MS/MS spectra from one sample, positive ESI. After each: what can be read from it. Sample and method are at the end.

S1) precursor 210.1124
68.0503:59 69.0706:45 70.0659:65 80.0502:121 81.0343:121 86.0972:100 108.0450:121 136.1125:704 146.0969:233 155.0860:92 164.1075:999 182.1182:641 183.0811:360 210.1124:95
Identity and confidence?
Composition C11H16NO3+; not identified further. tR 711 s.
Peak formulas, by exact mass: 68.0503 C4H6N+ (C7H10O3 lost); 69.0706 C5H9+ (C6H7NO3 lost); 70.0659 C4H8N+ (C7H8O3 lost); 80.0502 C5H6N+ (C6H10O3 lost); 81.0343 C5H5O+ (C6H11NO2 lost); 86.0972 C5H12N+ (C6H4O3 lost); 108.0450 C6H6NO+ (C5H10O2 lost); 136.1125 C9H14N+ (C2H2O3 lost); 146.0969 C10H12N+ (CH2O2 + H2O lost); 164.1075 C10H14NO+ (CH2O2 lost); 182.1182 C10H16NO2+ (CO lost); 210.1124 precursor

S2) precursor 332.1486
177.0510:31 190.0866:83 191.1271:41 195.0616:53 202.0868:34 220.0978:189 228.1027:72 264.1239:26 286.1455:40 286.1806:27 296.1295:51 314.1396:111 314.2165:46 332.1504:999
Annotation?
Ion C18H22NO5+, likely [M+H]+ of C18H21NO5; structure open. tR 714 s.
Peak formulas, by exact mass: 190.0866 C11H12NO2+ (C7H10O3 lost); 202.0868 C12H12NO2+ (C6H10O3 lost); 220.0978 C12H14NO3+ (C6H8O2 lost); 228.1027 C14H14NO2+ (C4H8O3 lost); 264.1239 C14H18NO4+ (C4H4O lost); 286.1455 C17H20NO3+ (CH2O2 lost); 296.1295 C18H18NO3+ (2 H2O lost); 314.1396 C18H20NO4+ (H2O lost); 332.1504 precursor

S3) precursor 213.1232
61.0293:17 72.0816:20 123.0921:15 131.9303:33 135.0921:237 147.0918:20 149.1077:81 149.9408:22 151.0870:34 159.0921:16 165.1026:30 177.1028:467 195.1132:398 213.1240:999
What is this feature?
Ion C10H17N2O3+, likely [M+H]+ of C10H16N2O3; structure open. Likely class: Diazines. tR 715 s.
Peak formulas, by exact mass: 72.0816 C4H10N+ (C6H7NO3 lost); 135.0921 C8H11N2+ (C2H6O3 lost); 147.0918 C9H11N2+ (CH6O3 lost); 149.1077 C9H13N2+ (CH2O2 + H2O lost); 151.0870 C8H11N2O+ (C2H6O2 lost); 165.1026 C9H13N2O+ (CH4O2 lost); 177.1028 C10H13N2O+ (2 H2O lost); 195.1132 C10H15N2O2+ (H2O lost); 213.1240 precursor
Structure candidates for C10H16N2O3 [M+H]+, most likely first: Cc1cnc(C)c(CC(O)C(O)CO)n1 (in silico), p=0.08; 4-(5,6-dimethylpyrazin-2-yl)butane-1,2,3-triol, Cc1ncc(CC(O)C(O)CO)nc1C, p=0.07; Cc1cnc(CC(O)C(O)CO)c(C)n1 (in silico), p=0.04; none of these, p=0.81

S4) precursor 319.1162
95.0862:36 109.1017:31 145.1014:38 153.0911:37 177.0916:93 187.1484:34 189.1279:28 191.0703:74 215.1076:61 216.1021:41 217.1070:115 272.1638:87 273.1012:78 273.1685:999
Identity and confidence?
Not annotated. tR 717 s.

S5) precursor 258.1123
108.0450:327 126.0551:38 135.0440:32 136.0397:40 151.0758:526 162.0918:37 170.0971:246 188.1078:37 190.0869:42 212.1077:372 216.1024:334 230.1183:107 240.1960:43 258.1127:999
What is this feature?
Composition C15H16NO3+; not identified further. tR 719 s.
Peak formulas, by exact mass: 108.0450 C6H6NO+ (C9H10O2 lost); 126.0551 C6H8NO2+ (C9H8O lost); 135.0440 C8H7O2+ (C7H9NO lost); 136.0397 C7H6NO2+ (C8H10O lost); 151.0758 C9H11O2+ (C6H5NO lost); 162.0918 C10H12NO+ (C5H4O2 lost); 170.0971 C12H12N+ (C3H4O3 lost); 188.1078 C12H14NO+ (C3H2O2 lost); 190.0869 C11H12NO2+ (C4H4O lost); 212.1077 C14H14NO+ (CH2O2 lost); 216.1024 C13H14NO2+ (C2H2O lost); 230.1183 C14H16NO2+ (CO lost); 258.1127 precursor

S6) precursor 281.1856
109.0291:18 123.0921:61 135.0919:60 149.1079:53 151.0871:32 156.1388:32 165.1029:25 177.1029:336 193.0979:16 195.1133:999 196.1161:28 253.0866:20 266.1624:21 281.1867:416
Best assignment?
Composition C15H25N2O3+; not identified further. tR 720 s.
Peak formulas, by exact mass: 123.0921 C7H11N2+ (C8H14O3 lost); 135.0919 C8H11N2+ (C7H14O3 lost); 149.1079 C9H13N2+ (C6H12O3 lost); 177.1029 C10H13N2O+ (C5H12O2 lost); 195.1133 C10H15N2O2+ (C5H10O lost); 281.1867 precursor

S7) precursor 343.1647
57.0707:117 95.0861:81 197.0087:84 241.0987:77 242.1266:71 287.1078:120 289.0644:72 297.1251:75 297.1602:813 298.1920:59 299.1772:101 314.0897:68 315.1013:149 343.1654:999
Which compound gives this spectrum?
C19H23N2O4+ fits the precursor and fragments; [M+H]+ of C19H22N2O4. Structure not assigned. tR 724 s.
Peak formulas, by exact mass: 57.0707 C4H9+; 95.0861 C7H11+; 241.0987 C14H13N2O2+ (C5H10O2 lost); 297.1251 C17H17N2O3+ (C2H6O lost); 297.1602 C18H21N2O2+ (CH2O2 lost); 299.1772 C18H23N2O2+ (CO2 lost); 343.1654 precursor

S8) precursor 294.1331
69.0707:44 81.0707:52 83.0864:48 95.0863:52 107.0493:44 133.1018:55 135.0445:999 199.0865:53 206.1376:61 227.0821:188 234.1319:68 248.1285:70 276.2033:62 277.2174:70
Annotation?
Composition C15H20NO5+; not identified further. tR 731 s.
Peak formulas, by exact mass: 69.0707 C5H9+; 81.0707 C6H9+; 83.0864 C6H11+; 95.0863 C7H11+ (C8H9NO5 lost); 107.0493 C7H7O+ (C8H13NO4 lost); 133.1018 C10H13+ (C5H7NO5 lost); 135.0445 C8H7O2+ (C7H13NO3 lost); 248.1285 C14H18NO3+ (CH2O2 lost)

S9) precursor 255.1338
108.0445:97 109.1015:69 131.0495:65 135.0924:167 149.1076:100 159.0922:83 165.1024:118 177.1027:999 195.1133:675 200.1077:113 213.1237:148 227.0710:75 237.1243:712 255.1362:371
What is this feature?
Ion C12H19N2O4+, likely [M+H]+ of C12H18N2O4; structure open. tR 733 s.
Peak formulas, by exact mass: 108.0445 C6H6NO+ (C6H13NO3 lost); 109.1015 C8H13+ (C4H6N2O4 lost); 131.0495 C9H7O+ (C3H12N2O3 lost); 135.0924 C8H11N2+ (C4H8O4 lost); 149.1076 C9H13N2+ (C3H6O4 lost); 159.0922 C10H11N2+ (C2H8O4 lost); 165.1024 C9H13N2O+ (C3H6O3 lost); 177.1027 C10H13N2O+ (C2H6O3 lost); 195.1133 C10H15N2O2+ (C2H4O2 lost); 213.1237 C10H17N2O3+ (C2H2O lost); 237.1243 C12H17N2O3+ (H2O lost); 255.1362 precursor

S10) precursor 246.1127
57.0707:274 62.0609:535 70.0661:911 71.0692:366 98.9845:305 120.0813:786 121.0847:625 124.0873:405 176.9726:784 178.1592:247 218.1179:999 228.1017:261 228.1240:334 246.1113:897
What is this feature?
Composition C14H16NO3+; not identified further. tR 735 s.
Peak formulas, by exact mass: 57.0707 C4H9+ (C10H7NO3 lost); 62.0609 C2H8NO+ (C12H8O2 lost); 70.0661 C4H8N+ (C10H8O3 lost); 120.0813 C8H10N+ (C6H6O3 lost); 218.1179 C13H16NO2+ (CO lost); 246.1113 precursor

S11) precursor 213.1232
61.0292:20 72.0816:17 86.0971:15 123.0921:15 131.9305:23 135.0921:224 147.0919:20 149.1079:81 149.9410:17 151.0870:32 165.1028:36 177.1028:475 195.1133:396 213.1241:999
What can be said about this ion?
Ion C10H17N2O3+, likely [M+H]+ of C10H16N2O3; structure open. tR 737 s.
Peak formulas, by exact mass: 61.0292 C2H5O2+ (C8H12N2O lost); 135.0921 C8H11N2+ (C2H6O3 lost); 147.0919 C9H11N2+ (CH6O3 lost); 149.1079 C9H13N2+ (CH2O2 + H2O lost); 151.0870 C8H11N2O+ (C2H6O2 lost); 165.1028 C9H13N2O+ (CH4O2 lost); 177.1028 C10H13N2O+ (2 H2O lost); 195.1133 C10H15N2O2+ (H2O lost); 213.1241 precursor
Structure candidates for C10H16N2O3 [M+H]+, most likely first: Cc1cnc(C)c(CC(O)C(O)CO)n1 (in silico), p=0.08; 4-(5,6-dimethylpyrazin-2-yl)butane-1,2,3-triol, Cc1ncc(CC(O)C(O)CO)nc1C, p=0.07; Cc1cnc(CC(O)C(O)CO)c(C)n1 (in silico), p=0.04; none of these, p=0.81

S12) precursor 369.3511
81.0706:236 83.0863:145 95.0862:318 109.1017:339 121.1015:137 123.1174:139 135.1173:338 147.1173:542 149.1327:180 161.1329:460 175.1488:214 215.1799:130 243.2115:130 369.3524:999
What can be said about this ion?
Composition C27H45+; not identified further. tR 745 s.
Peak formulas, by exact mass: 81.0706 C6H9+; 83.0863 C6H11+; 95.0862 C7H11+; 109.1017 C8H13+; 121.1015 C9H13+; 123.1174 C9H15+; 135.1173 C10H15+; 147.1173 C11H15+; 149.1327 C11H17+; 161.1329 C12H17+; 175.1488 C13H19+ (C14H26 lost); 215.1799 C16H23+ (C11H22 lost); 243.2115 C18H27+ (C9H18 lost); 369.3524 precursor

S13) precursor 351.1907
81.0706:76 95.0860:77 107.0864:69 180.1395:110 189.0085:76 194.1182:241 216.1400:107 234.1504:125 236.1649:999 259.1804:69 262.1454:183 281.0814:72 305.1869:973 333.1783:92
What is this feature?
Ion C18H27N2O5+, likely [M+H]+ of C18H26N2O5; structure open. tR 745 s.
Peak formulas, by exact mass: 81.0706 C6H9+; 95.0860 C7H11+; 107.0864 C8H11+; 180.1395 C11H18NO+ (C7H9NO4 lost); 194.1182 C11H16NO2+ (C7H11NO3 lost); 216.1400 C14H18NO+ (C4H9NO4 lost); 234.1504 C14H20NO2+ (C4H7NO3 lost); 236.1649 C14H22NO2+ (C4H5NO3 lost); 262.1454 C15H20NO3+ (C3H7NO2 lost); 305.1869 C17H25N2O3+ (CH2O2 lost)
Structure candidates for C18H26N2O5 [M+H]+, most likely first: disofenin, CC(C)c1cccc(C(C)C)c1NC(=O)CN(CC(=O)O)CC(=O)O, p=0.38; none of these, p=0.62

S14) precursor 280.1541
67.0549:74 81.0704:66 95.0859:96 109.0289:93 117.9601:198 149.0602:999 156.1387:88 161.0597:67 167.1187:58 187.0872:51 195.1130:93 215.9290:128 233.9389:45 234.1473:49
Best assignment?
Composition C15H22NO4+; not identified further. tR 748 s.
Peak formulas, by exact mass: 67.0549 C5H7+; 81.0704 C6H9+ (C9H13NO4 lost); 95.0859 C7H11+ (C8H11NO4 lost); 109.0289 C6H5O2+ (C9H17NO2 lost); 149.0602 C9H9O2+ (C6H13NO2 lost); 156.1387 C9H18NO+ (C6H4O3 lost); 161.0597 C10H9O2+ (C5H13NO2 lost)

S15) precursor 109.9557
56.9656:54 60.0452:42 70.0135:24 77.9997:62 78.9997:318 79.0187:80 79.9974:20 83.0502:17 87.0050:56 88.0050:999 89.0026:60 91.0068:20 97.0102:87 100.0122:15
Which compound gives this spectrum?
Unassigned. tR 748 s.

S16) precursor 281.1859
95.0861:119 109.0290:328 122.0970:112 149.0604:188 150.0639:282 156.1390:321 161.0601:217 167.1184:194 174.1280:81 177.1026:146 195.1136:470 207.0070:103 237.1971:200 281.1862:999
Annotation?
Composition C15H25N2O3+; not identified further. tR 749 s.
Peak formulas, by exact mass: 95.0861 C7H11+ (C8H14N2O3 lost); 109.0290 C6H5O2+ (C9H20N2O lost); 122.0970 C8H12N+ (C7H13NO3 lost); 149.0604 C9H9O2+ (C6H16N2O lost); 156.1390 C9H18NO+ (C6H7NO2 lost); 167.1184 C9H15N2O+ (C6H10O2 lost); 174.1280 C12H16N+ (C3H9NO3 lost); 177.1026 C10H13N2O+ (C5H12O2 lost); 195.1136 C10H15N2O2+ (C5H10O lost); 237.1971 C14H25N2O+ (CO2 lost); 281.1862 precursor

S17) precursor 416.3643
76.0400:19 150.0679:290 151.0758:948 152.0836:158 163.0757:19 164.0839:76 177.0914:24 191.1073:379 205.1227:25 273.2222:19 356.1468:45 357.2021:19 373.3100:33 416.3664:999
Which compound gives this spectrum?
No annotation. tR 750 s.

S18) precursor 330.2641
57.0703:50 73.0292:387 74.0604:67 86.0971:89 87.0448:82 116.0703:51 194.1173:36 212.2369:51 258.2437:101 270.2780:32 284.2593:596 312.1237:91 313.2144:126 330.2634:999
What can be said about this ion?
No annotation. tR 753 s.

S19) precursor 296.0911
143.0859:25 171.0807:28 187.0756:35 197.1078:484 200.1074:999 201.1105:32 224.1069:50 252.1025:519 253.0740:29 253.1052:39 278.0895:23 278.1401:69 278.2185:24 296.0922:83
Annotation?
Unknown. tR 753 s.

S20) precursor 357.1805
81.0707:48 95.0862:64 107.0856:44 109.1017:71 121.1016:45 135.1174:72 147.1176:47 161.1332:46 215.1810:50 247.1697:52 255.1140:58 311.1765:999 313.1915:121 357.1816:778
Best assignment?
Ion formula probably C20H25N2O4+. tR 754 s.
Peak formulas, by exact mass: 81.0707 C6H9+; 95.0862 C7H11+; 107.0856 C8H11+; 109.1017 C8H13+; 121.1016 C9H13+; 135.1174 C10H15+; 147.1176 C11H15+; 161.1332 C12H17+ (C8H8N2O4 lost); 215.1810 C16H23+ (C4H2N2O4 lost); 247.1697 C16H23O2+ (C4H2N2O2 lost); 255.1140 C15H15N2O2+ (C5H10O2 lost); 311.1765 C19H23N2O2+ (CH2O2 lost); 313.1915 C19H25N2O2+ (CO2 lost); 357.1816 precursor

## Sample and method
Source given for the study: cereal vinegar sediment (food)
Acquired on: Q Exactive HF-X
Sample: material: cereal vinegar sediment; method: positive mode, HSS T3, Q Exactive HF-X; extract: 80% methanol
Dataset: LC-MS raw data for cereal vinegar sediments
